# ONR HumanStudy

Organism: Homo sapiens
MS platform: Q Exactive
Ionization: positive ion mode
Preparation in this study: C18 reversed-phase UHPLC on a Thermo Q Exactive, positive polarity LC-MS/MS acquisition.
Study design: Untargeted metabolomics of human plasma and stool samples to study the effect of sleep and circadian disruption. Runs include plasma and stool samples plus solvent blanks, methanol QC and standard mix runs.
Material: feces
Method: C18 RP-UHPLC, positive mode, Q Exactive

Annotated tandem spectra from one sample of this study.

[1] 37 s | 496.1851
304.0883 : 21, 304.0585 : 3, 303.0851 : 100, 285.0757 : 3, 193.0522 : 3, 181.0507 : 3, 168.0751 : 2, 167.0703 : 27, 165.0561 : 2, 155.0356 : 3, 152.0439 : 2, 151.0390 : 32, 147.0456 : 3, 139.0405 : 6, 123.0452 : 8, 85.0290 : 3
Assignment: The ion is C23H30NO11+. Confidence 0.98.
Annotated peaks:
  303.0851 C16H15O6+
  167.0703 C9H11O3+
  151.0390 C8H7O3+
  123.0452 C7H7O2+

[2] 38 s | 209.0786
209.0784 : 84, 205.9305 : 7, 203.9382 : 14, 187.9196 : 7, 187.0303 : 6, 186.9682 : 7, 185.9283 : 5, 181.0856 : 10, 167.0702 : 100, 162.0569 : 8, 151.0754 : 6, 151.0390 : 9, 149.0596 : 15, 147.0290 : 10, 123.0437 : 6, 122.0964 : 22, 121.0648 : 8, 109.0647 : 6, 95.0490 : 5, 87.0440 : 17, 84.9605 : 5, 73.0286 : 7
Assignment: Likely formula C9H14O4 ([M+Na]+, ion C9H14NaO4+). This ion alone may not settle the call. Confidence 0.92.
Annotated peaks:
  209.0784 C9H14NaO4+ precursor
  167.0702 C9H11O3+ (loss of H3NaO)
  151.0754 C9H11O2+ (loss of H3NaO2)
  149.0596 C9H9O2+ (loss of H5NaO2)
  123.0437 C7H7O2+ (loss of C2H7NaO2)
  121.0648 C8H9O+ (loss of CH5NaO3)
  109.0647 C7H9O+
  95.0490 C6H7O+
  87.0440 C4H7O2+
  73.0286 C3H5O2+

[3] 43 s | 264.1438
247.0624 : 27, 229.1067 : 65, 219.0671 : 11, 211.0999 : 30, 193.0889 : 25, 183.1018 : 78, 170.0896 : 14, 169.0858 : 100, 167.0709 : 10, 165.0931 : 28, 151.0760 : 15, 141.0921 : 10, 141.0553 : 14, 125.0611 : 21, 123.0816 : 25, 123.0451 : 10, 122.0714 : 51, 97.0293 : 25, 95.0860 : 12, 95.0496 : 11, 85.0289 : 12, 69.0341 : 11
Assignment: Likely formula C11H18O6 ([M+NH4]+, ion C11H22NO6+). Confidence 0.94.
Annotated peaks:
  229.1067 C11H17O5+ (loss of H2O + NH3)
  183.1018 C10H15O3+ (loss of CH7NO3)
  169.0858 C9H13O3+ (loss of C2H9NO3)
  167.0709 C9H11O3+ (loss of C2H11NO3)
  151.0760 C9H11O2+
  141.0921 C8H13O2+
  141.0553 C7H9O3+
  125.0611 C7H9O2+
  123.0451 C7H7O2+
  97.0293 C5H5O2+
  95.0860 C7H11+
  95.0496 C6H7O+
  85.0289 C4H5O2+
  69.0341 C4H5O+

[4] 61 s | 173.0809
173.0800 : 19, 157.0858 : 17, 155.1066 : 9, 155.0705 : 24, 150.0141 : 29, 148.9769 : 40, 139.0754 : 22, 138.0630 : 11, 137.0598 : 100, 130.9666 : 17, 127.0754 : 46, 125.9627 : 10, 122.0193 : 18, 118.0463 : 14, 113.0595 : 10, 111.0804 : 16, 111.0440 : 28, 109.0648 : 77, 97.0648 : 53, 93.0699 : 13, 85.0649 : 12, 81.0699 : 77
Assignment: The ion is C8H13O4+. Confidence 0.99.
Annotated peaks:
  173.0800 C8H13O4+ precursor
  155.0705 C8H11O3+ (loss of H2O)
  137.0598 C8H9O2+ (loss of 2 H2O)
  127.0754 C7H11O2+ (loss of CH2O2)
  113.0595 C6H9O2+ (loss of C2H4O2)
  111.0804 C7H11O+ (loss of CH2O3)
  111.0440 C6H7O2+ (loss of C2H6O2)
  109.0648 C7H9O+ (loss of CH2O2 + H2O)
  97.0648 C6H9O+ (loss of C2H4O3)
  93.0699 C7H9+ (loss of CH4O4)
  85.0649 C5H9O+ (loss of C3H4O3)
  81.0699 C6H9+ (loss of C2H4O4)

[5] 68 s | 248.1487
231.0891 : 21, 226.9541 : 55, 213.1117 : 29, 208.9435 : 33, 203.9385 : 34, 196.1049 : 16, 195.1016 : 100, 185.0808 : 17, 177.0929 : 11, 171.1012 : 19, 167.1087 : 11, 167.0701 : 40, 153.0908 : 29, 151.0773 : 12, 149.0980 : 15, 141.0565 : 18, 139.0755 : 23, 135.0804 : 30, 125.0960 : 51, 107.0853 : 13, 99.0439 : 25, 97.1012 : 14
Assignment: Likely formula C11H18O5 ([M+NH4]+, ion C11H22NO5+). Confidence 0.94.
Annotated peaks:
  213.1117 C11H17O4+ (loss of H2O + NH3)
  195.1016 C11H15O3+ (loss of 2 H2O + NH3)
  185.0808 C9H13O4+ (loss of C2H9NO)
  171.1012 C9H15O3+ (loss of C2H7NO2)
  167.0701 C9H11O3+ (loss of C2H11NO2)
  153.0908 C9H13O2+ (loss of C2H9NO3)
  139.0755 C8H11O2+
  107.0853 C8H11+
  99.0439 C5H7O2+
  97.1012 C7H13+

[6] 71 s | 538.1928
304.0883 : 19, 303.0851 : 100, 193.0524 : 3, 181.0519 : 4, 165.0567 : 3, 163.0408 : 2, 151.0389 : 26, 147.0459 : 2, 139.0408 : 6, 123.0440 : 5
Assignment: No annotation.

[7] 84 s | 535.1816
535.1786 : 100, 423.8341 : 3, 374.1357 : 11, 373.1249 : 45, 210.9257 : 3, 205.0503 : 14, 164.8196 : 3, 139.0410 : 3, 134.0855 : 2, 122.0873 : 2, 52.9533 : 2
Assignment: Likely formula C24H32O12 ([M+Na]+, ion C24H32NaO12+). Confidence 0.92.
Annotated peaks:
  535.1786 C24H32NaO12+ precursor
  373.1249 C18H22NaO7+
  205.0503 C11H9O4+

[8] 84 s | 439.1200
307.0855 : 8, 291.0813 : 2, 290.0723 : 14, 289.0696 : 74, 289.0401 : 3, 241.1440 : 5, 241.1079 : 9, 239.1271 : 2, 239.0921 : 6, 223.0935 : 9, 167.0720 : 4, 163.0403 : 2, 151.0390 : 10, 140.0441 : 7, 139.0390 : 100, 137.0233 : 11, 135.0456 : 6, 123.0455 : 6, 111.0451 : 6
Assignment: No annotation.

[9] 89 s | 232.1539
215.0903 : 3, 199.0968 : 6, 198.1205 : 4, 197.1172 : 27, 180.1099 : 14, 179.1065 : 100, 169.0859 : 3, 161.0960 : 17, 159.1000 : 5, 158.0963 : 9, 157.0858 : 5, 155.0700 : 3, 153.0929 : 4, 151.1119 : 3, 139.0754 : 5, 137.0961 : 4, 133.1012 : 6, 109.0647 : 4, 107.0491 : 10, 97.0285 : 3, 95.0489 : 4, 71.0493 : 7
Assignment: Likely formula C11H18O4 ([M+NH4]+, ion C11H22NO4+). Confidence 0.97.
Annotated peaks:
  197.1172 C11H17O3+ (loss of H2O + NH3)
  179.1065 C11H15O2+ (loss of 2 H2O + NH3)
  161.0960 C11H13O+ (loss of H9NO3)
  157.0858 C8H13O3+ (loss of C3H9NO)
  139.0754 C8H11O2+ (loss of C3H11NO2)
  133.1012 C10H13+ (loss of CH9NO4)
  107.0491 C7H7O+
  71.0493 C4H7O+

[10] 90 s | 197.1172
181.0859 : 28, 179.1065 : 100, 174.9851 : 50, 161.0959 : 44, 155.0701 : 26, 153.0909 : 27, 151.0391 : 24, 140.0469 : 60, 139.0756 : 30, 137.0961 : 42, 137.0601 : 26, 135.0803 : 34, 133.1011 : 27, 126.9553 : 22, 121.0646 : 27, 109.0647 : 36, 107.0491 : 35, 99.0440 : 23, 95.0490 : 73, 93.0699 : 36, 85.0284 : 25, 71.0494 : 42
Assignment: The ion is C11H17O3+. Confidence 1.00.
Annotated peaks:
  181.0859 C10H13O3+ (loss of CH4)
  179.1065 C11H15O2+ (loss of H2O)
  161.0959 C11H13O+ (loss of 2 H2O)
  155.0701 C8H11O3+ (loss of C3H6)
  153.0909 C9H13O2+ (loss of C2H4O)
  139.0756 C8H11O2+ (loss of C3H6O)
  137.0961 C9H13O+ (loss of C2H4O2)
  137.0601 C8H9O2+ (loss of C3H8O)
  133.1011 C10H13+ (loss of CH2O2 + H2O)
  121.0646 C8H9O+ (loss of C3H8O2)
  109.0647 C7H9O+ (loss of C4H8O2)
  107.0491 C7H7O+ (loss of C4H10O2)
  99.0440 C5H7O2+ (loss of C6H10O)
  95.0490 C6H7O+
  93.0699 C7H9+
  85.0284 C4H5O2+
  71.0494 C4H7O+

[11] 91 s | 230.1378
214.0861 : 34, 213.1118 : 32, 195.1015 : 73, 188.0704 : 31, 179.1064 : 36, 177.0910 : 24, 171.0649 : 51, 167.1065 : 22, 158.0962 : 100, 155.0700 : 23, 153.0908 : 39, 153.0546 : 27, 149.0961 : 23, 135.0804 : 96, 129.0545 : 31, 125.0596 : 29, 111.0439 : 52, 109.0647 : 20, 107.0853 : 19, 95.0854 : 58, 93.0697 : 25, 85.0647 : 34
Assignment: The ion is C11H20NO4+. Confidence 1.00.
Annotated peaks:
  213.1118 C11H17O4+ (loss of NH3)
  195.1015 C11H15O3+ (loss of H2O + NH3)
  177.0910 C11H13O2+ (loss of 2 H2O + NH3)
  171.0649 C8H11O4+ (loss of C3H9N)
  167.1065 C10H15O2+ (loss of CH5NO2)
  158.0962 C11H12N+ (loss of H8O4)
  155.0700 C8H11O3+ (loss of C3H9NO)
  153.0908 C9H13O2+ (loss of C2H7NO2)
  153.0546 C8H9O3+ (loss of C3H11NO)
  129.0545 C6H9O3+
  125.0596 C7H9O2+
  111.0439 C6H7O2+
  109.0647 C7H9O+
  107.0853 C8H11+
  95.0854 C7H11+
  93.0697 C7H9+
  85.0647 C5H9O+

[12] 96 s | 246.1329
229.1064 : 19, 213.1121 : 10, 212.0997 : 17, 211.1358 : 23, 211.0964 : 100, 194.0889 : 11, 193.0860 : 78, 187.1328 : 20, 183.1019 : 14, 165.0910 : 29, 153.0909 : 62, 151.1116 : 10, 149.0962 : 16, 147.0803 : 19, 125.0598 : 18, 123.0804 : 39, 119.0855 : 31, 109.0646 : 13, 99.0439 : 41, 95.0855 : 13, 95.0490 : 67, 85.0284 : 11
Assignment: Likely formula C11H16O5 ([M+NH4]+, ion C11H20NO5+). Confidence 0.95.
Annotated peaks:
  229.1064 C11H17O5+ (loss of NH3)
  211.0964 C11H15O4+ (loss of H2O + NH3)
  193.0860 C11H13O3+ (loss of 2 H2O + NH3)
  187.1328 C10H19O3+ (loss of CHNO2)
  183.1019 C10H15O3+ (loss of CH5NO2)
  165.0910 C10H13O2+ (loss of CH7NO3)
  153.0909 C9H13O2+ (loss of C2H7NO3)
  151.1116 C10H15O+ (loss of CH5NO4)
  147.0803 C10H11O+ (loss of CH9NO4)
  125.0598 C7H9O2+
  119.0855 C9H11+
  109.0646 C7H9O+
  99.0439 C5H7O2+
  95.0855 C7H11+
  95.0490 C6H7O+
  85.0284 C4H5O2+
